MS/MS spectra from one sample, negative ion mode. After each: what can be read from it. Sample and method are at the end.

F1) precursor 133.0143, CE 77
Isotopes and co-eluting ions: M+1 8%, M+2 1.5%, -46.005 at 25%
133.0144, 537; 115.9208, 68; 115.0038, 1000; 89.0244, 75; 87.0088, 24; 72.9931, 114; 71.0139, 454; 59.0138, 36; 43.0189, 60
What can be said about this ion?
The precursor loses H2O (water) to 115.0038. Level 2: Malic acid | C4H6O5 | [M-H]- | O=C(O)CC(O)C(=O)O. (Organic acids and derivatives > Hydroxy acids and derivatives). tR 9.5 min.

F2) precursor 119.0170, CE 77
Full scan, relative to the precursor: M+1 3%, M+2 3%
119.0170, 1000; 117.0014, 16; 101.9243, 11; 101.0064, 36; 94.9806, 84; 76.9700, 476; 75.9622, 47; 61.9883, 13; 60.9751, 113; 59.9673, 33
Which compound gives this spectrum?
Main product ions: 76.9700 CHO2S-, 60.9751 CHOS-. Tentative composition C4H7O2S-. Class: Sulfonyls. Confidence 0.51. tR 11.3 min.

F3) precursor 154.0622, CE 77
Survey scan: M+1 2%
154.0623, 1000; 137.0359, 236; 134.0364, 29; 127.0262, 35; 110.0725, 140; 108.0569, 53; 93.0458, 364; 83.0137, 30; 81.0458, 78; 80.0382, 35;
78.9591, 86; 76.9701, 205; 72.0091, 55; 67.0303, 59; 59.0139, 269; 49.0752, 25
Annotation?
Assigned ions: 137.0359 C6H5N2O2-, 93.0458 C5H5N2-. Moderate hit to histidine, NC(Cc1cnc[nH]1)C(=O)O; C6H9N3O2 as [M-H]-. The formula is firmer than the structure. Class: Organic acids and derivatives > Carboxylic acids and derivatives. tR 8.7 min.

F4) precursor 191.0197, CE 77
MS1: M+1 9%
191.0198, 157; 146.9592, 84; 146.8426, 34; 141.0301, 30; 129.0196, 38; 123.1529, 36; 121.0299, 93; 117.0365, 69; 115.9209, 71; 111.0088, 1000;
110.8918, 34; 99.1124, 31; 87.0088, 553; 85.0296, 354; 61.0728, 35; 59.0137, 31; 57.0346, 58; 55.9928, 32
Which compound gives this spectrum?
Main product ions: 111.0088 C5H3O3-, 87.0088 C3H3O3-. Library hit: Citric acid; C6H8O7; [M-H]-; O=C(O)CC(O)(CC(=O)O)C(=O)O. (Organic acids and derivatives / Carboxylic acids and derivatives). tR 9.4 min.

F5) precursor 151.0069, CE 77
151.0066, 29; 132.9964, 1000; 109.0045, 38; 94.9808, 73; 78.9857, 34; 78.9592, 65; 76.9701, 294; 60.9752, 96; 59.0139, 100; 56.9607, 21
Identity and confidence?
Fragments: 132.9964 C4H5O3S-, 94.9808 CH3O3S-, 76.9701 CHO2S-, 60.9752 CHOS-, 59.0139 C2H3O2-. Ion formula C4H7O4S-; adduct and structure open. Confidence 0.97. tR 10.5 min.

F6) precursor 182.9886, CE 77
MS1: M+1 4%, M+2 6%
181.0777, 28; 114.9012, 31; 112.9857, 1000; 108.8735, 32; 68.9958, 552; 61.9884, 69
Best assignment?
Peaks explained: 112.9857 C2F3O2-, 68.9958 CF3-. Ion formula C3HF6O2-; adduct and structure open. Class: Organooxygen compounds. Confidence 0.99. tR 10.6 min.

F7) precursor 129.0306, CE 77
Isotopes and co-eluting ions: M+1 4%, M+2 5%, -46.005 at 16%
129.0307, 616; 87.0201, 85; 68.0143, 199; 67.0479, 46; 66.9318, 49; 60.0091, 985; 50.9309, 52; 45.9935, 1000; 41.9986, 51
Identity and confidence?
Ion formula C4H5N2O3-; adduct and structure open. Confidence 0.99. tR 10.4 min.

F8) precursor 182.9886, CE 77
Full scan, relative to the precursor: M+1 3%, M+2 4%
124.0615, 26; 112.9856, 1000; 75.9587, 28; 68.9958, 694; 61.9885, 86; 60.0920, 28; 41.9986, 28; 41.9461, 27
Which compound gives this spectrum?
Fragments: 112.9856 C2F3O2-, 68.9958 CF3-. Ion formula C3HF6O2-; adduct and structure open. Class: Organooxygen compounds. Confidence 0.99. tR 11.8 min.

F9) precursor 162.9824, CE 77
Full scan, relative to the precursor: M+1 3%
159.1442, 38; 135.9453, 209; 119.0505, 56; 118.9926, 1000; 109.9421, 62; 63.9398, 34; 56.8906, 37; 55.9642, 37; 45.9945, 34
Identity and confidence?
PFPrA, O=C(O)C(F)(F)C(F)(F)F; C3HF5O2, [M-H]-. No standard was run. Confidence 0.92. tR 9.5 min.
Candidates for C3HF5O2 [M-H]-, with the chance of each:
PFPrA, O=C(O)C(F)(F)C(F)(F)F, p=0.92
other, p=0.08

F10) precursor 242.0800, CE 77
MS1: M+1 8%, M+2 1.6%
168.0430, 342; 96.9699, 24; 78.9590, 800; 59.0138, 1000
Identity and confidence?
Assigned ions: 168.0430 C4H11NO4P-, 78.9590 O3P-, 59.0138 C2H3O2-. Ion formula C7H17NO6P-; adduct and structure open. Confidence 0.95. tR 8.4 min.

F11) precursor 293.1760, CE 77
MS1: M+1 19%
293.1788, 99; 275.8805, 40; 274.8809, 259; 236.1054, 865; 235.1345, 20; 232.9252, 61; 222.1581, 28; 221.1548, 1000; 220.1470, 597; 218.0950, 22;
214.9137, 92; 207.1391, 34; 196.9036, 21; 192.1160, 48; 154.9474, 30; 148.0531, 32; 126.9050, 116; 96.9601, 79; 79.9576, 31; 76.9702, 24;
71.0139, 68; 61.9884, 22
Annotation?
Assigned ions: 235.1345 C14H19O3-, 221.1548 C14H21O2-, 207.1391 C13H19O2-, 71.0139 C3H3O2-. [M-H]- of C17H26O4. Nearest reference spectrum 6-Gingerol, CCCCCC(O)CC(=O)CCc1ccc(O)c(OC)c1; the fit is partial, so an isomer is as likely. Class: Benzenoids > Phenols. tR 10.7 min.

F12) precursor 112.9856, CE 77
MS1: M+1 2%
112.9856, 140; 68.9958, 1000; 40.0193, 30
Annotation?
Ion formula C2F3O2-; adduct and structure open. Class: Carboxylic acids and derivatives. Possibly formed in the source. Confidence 1.00. tR 10.7 min.

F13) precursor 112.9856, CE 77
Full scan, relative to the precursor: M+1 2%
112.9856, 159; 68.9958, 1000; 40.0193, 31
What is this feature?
Ion formula C2F3O2-; adduct and structure open. Class: Carboxylic acids and derivatives. Possibly formed in the source. Confidence 1.00. tR 11.6 min.

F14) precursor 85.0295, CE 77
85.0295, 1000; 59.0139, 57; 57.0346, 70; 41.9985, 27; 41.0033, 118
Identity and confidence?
Peaks explained: 59.0139 C2H3O2-, 57.0346 C3H5O-, 41.0033 C2HO-. Ion C4H5O2-, likely [M-H]- of C4H6O2; structure open. Confidence 0.98. tR 11.4 min.
Candidates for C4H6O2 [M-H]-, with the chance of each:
Methacrylic acid, C=C(C)C(=O)O, p=0.29
But-3-enoic acid, C=CCC(=O)O, p=0.08
buta-1,3-diene-2,3-diol, C=C(O)C(=C)O, p=0.08
Vinyl acetate, C=COC(C)=O, p=0.04
other, p=0.51

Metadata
Organism or sample type: Mus musculus
MS platform: Thermo orbitrap exploris 240
This injection: treatment: 13C-labelled BCAA (Leu, Ile, Val) tracer; time: 2 h; material: differentiated brown adipocytes; genotype: MBC knockout; chromatography: HILIC; ACQUITY UPLC BEH Amide (100 × 2.1mm, 1.7um); Cell
Dataset: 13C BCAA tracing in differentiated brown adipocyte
